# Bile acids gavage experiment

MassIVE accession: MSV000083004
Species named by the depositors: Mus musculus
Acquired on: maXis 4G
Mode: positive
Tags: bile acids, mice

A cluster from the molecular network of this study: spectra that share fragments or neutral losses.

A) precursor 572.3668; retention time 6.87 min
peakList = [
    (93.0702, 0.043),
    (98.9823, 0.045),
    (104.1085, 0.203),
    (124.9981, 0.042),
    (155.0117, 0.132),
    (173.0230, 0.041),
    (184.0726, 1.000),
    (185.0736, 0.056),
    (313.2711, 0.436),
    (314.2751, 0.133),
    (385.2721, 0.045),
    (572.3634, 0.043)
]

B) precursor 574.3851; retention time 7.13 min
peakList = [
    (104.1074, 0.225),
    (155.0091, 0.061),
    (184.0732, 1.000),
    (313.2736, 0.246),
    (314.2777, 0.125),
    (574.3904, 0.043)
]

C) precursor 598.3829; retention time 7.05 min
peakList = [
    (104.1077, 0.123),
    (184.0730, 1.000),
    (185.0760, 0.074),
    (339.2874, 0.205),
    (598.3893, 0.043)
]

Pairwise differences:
B - A: 2.0183 (+H2)
C - A: 26.0161 (+C2H2)

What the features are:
B: Fragments are those of a lysophosphatidylcholine. Mass fits LPC 22:3, C30H56NO7P, as [M+H]+. Double-bond position and branching are not determined.
A: The ion is C30H55NO7P+. Class: Glycerophospholipids.
C: lysophosphatidylcholine; LPC 24:5; C32H56NO7P; [M+H]+. The chain is known only by its carbons and double bonds.
